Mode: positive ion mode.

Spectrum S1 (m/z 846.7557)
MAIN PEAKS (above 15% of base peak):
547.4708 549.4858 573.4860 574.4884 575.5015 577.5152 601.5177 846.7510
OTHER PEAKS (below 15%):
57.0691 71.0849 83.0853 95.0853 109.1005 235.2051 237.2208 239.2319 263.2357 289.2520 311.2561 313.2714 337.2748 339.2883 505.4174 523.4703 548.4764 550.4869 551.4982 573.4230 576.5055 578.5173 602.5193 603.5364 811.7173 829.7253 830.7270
Lipid: TG 50:3 (C53H96O6, [M+NH4]+). RT = 96.4 min.
Peak formulas, by exact mass: 57.0691: C4H9+ | 95.0853: C7H11+ | 235.2051: C16H27O+ | 237.2208: C16H29O+ | 263.2357: C18H31O+ | 523.4703: C33H63O4+ | 547.4708: C35H63O4+ | 549.4858: C35H65O4+ | 573.4860: C37H65O4+ | 575.5015: C37H67O4+ | 577.5152: C37H69O4+ | 601.5177: C39H69O4+ | 811.7173: C53H95O5+ | 829.7253: C53H97O6+ | 846.7510: precursor

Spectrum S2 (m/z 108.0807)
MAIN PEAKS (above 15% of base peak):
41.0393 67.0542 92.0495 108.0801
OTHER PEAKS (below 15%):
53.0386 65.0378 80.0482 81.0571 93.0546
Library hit: 2,6-Dimethylpyridine; C7H9N; [M+H]+; c1cc(C)nc(C)c1. Belongs to Pyridines and derivatives. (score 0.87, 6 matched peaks). RT = 96.1 min.
Peak formulas, by exact mass: 41.0393: C3H5+ | 65.0378: C5H5+ | 67.0542: C5H7+ | 92.0495: C6H6N+ | 108.0801: precursor

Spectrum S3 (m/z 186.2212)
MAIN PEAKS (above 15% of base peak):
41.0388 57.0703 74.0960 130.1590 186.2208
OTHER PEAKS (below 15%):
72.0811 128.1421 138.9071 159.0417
The ion is C12H28N+. Class: Organonitrogen compounds. RT = 96.2 min.
Peak formulas, by exact mass: 41.0388: C3H5+ | 57.0703: C4H9+ | 72.0811: C4H10N+ | 74.0960: C4H12N+ | 130.1590: C8H20N+ | 186.2208: precursor

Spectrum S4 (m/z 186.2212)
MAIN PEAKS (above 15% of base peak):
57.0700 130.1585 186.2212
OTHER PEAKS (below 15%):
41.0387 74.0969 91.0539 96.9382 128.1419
The ion is C12H28N+. Class: Organonitrogen compounds. RT = 96.2 min.
Peak formulas, by exact mass: 41.0387: C3H5+ | 57.0700: C4H9+ | 74.0969: C4H12N+ | 130.1585: C8H20N+ | 186.2212: precursor

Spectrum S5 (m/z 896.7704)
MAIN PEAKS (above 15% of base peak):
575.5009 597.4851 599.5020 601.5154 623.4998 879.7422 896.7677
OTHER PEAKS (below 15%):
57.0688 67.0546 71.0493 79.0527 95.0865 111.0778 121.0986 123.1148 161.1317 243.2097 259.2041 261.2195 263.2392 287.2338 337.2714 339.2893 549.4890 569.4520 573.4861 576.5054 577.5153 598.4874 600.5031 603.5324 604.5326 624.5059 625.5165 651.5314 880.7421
triacylglycerol; TG 54:6; C57H98O6; [M+NH4]+. RT = 96.0 min.
Peak formulas, by exact mass: 57.0688: C4H9+ | 67.0546: C5H7+ | 71.0493: C4H7O+ | 161.1317: C12H17+ | 243.2097: C18H27+ | 259.2041: C18H27O+ | 261.2195: C18H29O+ | 337.2714: C21H37O3+ | 339.2893: C21H39O3+ | 573.4861: C37H65O4+ | 575.5009: C37H67O4+ | 577.5153: C37H69O4+ | 597.4851: C39H65O4+ | 599.5020: C39H67O4+ | 601.5154: C39H69O4+ | 603.5324: C39H71O4+ | 623.4998: C41H67O4+ | 625.5165: C41H69O4+ | 651.5314: C43H71O4+ | 879.7422: C57H99O6+ | 896.7677: precursor

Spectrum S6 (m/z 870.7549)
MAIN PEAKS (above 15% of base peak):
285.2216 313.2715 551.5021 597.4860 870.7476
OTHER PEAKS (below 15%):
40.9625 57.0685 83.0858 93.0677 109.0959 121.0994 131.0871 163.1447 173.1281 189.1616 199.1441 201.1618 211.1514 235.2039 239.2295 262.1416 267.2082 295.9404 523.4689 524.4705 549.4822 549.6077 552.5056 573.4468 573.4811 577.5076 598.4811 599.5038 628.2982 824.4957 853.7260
triacylglycerol; TG 52:5; C55H96O6; [M+NH4]+. RT = 95.9 min.
Peak formulas, by exact mass: 83.0858: C6H11+ | 285.2216: C20H29O+ | 313.2715: C19H37O3+ | 523.4689: C33H63O4+ | 551.5021: C35H67O4+ | 597.4860: C39H65O4+ | 598.4811: C38H64NO4+ | 599.5038: C39H67O4+ | 853.7260: C55H97O6+ | 870.7476: precursor

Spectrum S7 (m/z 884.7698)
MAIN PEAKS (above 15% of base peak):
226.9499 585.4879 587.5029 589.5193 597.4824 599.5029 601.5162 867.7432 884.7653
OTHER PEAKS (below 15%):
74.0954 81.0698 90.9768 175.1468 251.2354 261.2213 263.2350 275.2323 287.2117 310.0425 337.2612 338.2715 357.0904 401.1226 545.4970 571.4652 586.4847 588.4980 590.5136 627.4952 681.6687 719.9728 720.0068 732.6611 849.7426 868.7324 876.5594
The ion is C56H102NO6+. Class: Glycerolipids. RT = 96.3 min.
Peak formulas, by exact mass: 81.0698: C6H9+ | 175.1468: C13H19+ | 251.2354: C17H31O+ | 261.2213: C18H29O+ | 585.4879: C38H65O4+ | 587.5029: C38H67O4+ | 588.4980: C37H66NO4+ | 589.5193: C38H69O4+ | 590.5136: C37H68NO4+ | 599.5029: C39H67O4+ | 601.5162: C39H69O4+ | 627.4952: C40H67O5+ | 732.6611: C47H88O5+• | 867.7432: C56H99O6+ | 884.7653: precursor

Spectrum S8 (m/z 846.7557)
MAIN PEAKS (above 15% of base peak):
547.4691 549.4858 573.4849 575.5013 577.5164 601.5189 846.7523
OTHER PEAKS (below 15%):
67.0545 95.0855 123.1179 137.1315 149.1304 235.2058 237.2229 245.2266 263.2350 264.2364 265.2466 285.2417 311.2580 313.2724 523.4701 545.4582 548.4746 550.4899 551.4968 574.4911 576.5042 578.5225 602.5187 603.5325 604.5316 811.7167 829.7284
triacylglycerol; TG 50:3; C53H96O6; [M+NH4]+. RT = 96.4 min.
Peak formulas, by exact mass: 547.4691: C35H63O4+ | 549.4858: C35H65O4+ | 573.4849: C37H65O4+ | 575.5013: C37H67O4+ | 577.5164: C37H69O4+ | 601.5189: C39H69O4+ | 603.5325: C39H71O4+ | 829.7284: C53H97O6+ | 846.7523: precursor

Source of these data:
Species: Homo sapiens
Mass spectrometer: 6545 Q-TOF LC/MS
Study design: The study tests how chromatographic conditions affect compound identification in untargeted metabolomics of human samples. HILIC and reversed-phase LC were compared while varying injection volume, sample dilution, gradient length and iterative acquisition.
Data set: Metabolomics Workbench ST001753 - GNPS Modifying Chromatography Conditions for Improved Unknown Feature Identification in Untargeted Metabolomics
